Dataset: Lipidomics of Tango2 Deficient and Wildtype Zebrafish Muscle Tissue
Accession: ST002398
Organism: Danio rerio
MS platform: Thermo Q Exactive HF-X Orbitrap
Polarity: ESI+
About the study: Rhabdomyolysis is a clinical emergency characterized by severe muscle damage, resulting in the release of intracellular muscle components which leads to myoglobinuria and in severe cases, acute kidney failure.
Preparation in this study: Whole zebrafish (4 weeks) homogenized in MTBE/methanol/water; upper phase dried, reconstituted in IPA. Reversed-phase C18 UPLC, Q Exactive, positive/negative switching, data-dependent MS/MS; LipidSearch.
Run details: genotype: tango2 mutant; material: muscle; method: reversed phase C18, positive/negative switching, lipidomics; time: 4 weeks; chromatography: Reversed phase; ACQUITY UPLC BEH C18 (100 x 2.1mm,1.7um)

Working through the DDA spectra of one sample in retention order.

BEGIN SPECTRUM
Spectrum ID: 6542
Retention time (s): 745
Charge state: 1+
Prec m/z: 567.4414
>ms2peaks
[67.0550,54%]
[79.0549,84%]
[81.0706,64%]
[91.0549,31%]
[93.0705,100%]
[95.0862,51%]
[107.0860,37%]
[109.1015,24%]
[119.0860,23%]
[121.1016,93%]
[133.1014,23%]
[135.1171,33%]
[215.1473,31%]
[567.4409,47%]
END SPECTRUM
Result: The ion is C37H59O4+.
Annotated peaks: 67.0550: C5H7+; 79.0549: C6H7+; 81.0706: C6H9+; 91.0549: C7H7+; 93.0705: C7H9+; 95.0862: C7H11+; 107.0860: C8H11+; 109.1015: C8H13+; 119.0860: C9H11+; 121.1016: C9H13+; 133.1014: C10H13+; 135.1171: C10H15+; 567.4409: C37H59O4+ (precursor)

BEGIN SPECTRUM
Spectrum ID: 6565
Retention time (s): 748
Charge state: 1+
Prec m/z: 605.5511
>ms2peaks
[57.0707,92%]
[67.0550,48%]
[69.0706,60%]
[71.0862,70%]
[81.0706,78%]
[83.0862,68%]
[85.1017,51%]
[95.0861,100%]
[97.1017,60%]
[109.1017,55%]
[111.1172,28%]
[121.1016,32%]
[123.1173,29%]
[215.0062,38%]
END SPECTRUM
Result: Likely formula C39H74O5 ([M+H-H2O]+, ion C39H73O4+). Likely class: Glycerolipids.
Annotated peaks: 57.0707: C4H9+; 67.0550: C5H7+; 69.0706: C5H9+; 71.0862: C5H11+; 81.0706: C6H9+; 83.0862: C6H11+; 85.1017: C6H13+; 95.0861: C7H11+; 97.1017: C7H13+; 109.1017: C8H13+; 111.1172: C8H15+; 121.1016: C9H13+; 123.1173: C9H15+

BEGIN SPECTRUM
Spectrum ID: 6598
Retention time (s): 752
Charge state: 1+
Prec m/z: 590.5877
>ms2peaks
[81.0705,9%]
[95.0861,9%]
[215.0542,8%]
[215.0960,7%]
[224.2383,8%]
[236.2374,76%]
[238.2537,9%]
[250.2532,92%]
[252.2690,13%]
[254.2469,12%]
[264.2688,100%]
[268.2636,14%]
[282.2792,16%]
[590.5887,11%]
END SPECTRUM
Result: Lipid: Cer 39:1;O2 (C39H77NO3, [M+H-H2O]+).
Annotated peaks: 81.0705: C6H9+; 95.0861: C7H11+; 224.2383: C15H30N+; 236.2374: C16H30N+; 238.2537: C16H32N+; 250.2532: C17H32N+; 252.2690: C17H34N+; 264.2688: C18H34N+; 268.2636: C17H34NO+; 282.2792: C18H36NO+; 590.5887: C39H76NO2+ (precursor)

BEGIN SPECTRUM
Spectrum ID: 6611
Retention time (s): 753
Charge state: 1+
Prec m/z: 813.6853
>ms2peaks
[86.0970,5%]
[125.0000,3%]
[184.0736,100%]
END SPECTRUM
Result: Lipid: SM 42:2;O2 (C47H93N2O6P, [M+H]+). Only the total of carbons and double bonds is known.
Annotated peaks: 86.0970: C5H12N+; 184.0736: C5H15NO4P+

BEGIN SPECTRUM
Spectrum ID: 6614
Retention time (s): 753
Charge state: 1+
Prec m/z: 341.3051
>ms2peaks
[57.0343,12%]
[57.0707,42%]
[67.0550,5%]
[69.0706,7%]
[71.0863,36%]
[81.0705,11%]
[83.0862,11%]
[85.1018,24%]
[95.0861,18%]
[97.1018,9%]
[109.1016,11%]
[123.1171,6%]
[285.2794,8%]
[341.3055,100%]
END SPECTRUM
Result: The ion is C21H41O3+. Likely class: Glycerolipids.
Annotated peaks: 57.0343: C3H5O+; 57.0707: C4H9+; 67.0550: C5H7+; 69.0706: C5H9+; 71.0863: C5H11+; 81.0705: C6H9+; 83.0862: C6H11+; 85.1018: C6H13+; 95.0861: C7H11+; 97.1018: C7H13+; 109.1016: C8H13+; 123.1171: C9H15+; 285.2794: C18H37O2+ (C3H4O lost); 341.3055: C21H41O3+ (precursor)

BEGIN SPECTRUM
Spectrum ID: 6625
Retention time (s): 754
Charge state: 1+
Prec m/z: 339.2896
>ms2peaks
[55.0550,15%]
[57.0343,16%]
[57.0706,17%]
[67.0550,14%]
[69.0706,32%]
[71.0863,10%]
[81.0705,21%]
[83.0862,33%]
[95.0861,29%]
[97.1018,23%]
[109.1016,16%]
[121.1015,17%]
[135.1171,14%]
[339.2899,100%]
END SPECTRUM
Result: The ion is C21H39O3+. Likely class: Glycerolipids. May be an in-source fragment.
Annotated peaks: 55.0550: C4H7+; 57.0343: C3H5O+; 57.0706: C4H9+; 67.0550: C5H7+; 69.0706: C5H9+; 71.0863: C5H11+; 81.0705: C6H9+; 83.0862: C6H11+; 95.0861: C7H11+; 97.1018: C7H13+; 109.1016: C8H13+; 121.1015: C9H13+; 135.1171: C10H15+; 339.2899: C21H39O3+ (precursor)

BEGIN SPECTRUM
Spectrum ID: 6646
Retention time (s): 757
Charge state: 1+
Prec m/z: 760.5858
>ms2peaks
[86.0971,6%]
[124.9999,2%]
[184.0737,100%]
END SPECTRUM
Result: [M+H]+ of PC 34:1, C42H82NO8P (rule-based lipid annotation).
Annotated peaks: 86.0971: C5H12N+; 184.0737: C5H15NO4P+

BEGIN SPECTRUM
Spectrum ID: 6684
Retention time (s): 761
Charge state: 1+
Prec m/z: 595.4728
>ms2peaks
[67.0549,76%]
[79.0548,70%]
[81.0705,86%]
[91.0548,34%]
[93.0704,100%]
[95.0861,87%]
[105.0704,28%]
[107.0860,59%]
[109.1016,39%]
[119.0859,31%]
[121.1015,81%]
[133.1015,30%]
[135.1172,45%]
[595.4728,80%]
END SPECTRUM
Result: The ion is C39H63O4+.
Annotated peaks: 67.0549: C5H7+; 79.0548: C6H7+; 81.0705: C6H9+; 91.0548: C7H7+; 93.0704: C7H9+; 95.0861: C7H11+; 105.0704: C8H9+; 107.0860: C8H11+; 109.1016: C8H13+; 119.0859: C9H11+; 121.1015: C9H13+; 133.1015: C10H13+; 135.1172: C10H15+; 595.4728: C39H63O4+ (precursor)

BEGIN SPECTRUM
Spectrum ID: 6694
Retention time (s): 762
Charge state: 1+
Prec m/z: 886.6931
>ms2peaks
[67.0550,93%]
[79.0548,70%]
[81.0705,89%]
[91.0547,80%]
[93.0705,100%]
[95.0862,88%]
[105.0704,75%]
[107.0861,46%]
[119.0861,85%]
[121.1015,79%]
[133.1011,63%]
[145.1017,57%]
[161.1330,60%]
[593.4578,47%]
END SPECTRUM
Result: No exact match. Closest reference: TG 56:12 ([M+NH4]+ 912.7076), shifted by -26.0157 (-C2H2). That gives C57H88O6 ([M+NH4]+). Treat the relationship as a lead only.
Annotated peaks: 67.0550: C5H7+; 79.0548: C6H7+; 81.0705: C6H9+; 91.0547: C7H7+; 93.0705: C7H9+; 95.0862: C7H11+; 105.0704: C8H9+; 107.0861: C8H11+; 119.0861: C9H11+; 121.1015: C9H13+; 133.1011: C10H13+; 145.1017: C11H13+; 161.1330: C12H17+; 593.4578: C39H61O4+

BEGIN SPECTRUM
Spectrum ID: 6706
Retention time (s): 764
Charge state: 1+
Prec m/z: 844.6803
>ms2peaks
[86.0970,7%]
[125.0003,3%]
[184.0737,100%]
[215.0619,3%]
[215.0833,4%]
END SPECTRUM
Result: Lipid: PC 40:1 (C48H94NO8P, [M+H]+). Only the total of carbons and double bonds is known.
Annotated peaks: 86.0970: C5H12N+; 184.0737: C5H15NO4P+

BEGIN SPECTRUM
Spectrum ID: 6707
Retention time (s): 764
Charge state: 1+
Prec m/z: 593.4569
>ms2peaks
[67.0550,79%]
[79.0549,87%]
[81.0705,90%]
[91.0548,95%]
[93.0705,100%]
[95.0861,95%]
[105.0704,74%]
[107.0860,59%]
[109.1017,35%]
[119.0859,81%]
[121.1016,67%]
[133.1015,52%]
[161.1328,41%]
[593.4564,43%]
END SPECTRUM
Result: The ion is C39H61O4+.
Annotated peaks: 67.0550: C5H7+; 79.0549: C6H7+; 81.0705: C6H9+; 91.0548: C7H7+; 93.0705: C7H9+; 95.0861: C7H11+; 105.0704: C8H9+; 107.0860: C8H11+; 109.1017: C8H13+; 119.0859: C9H11+; 121.1016: C9H13+; 133.1015: C10H13+; 161.1328: C12H17+; 593.4564: C39H61O4+ (precursor)

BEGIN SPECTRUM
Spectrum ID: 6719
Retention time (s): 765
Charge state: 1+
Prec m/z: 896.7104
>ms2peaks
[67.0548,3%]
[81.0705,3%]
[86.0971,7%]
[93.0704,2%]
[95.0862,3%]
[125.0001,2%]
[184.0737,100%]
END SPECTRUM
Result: Lipid: PC 44:3 (C52H98NO8P, [M+H]+).
Annotated peaks: 86.0971: C5H12N+; 184.0737: C5H15NO4P+
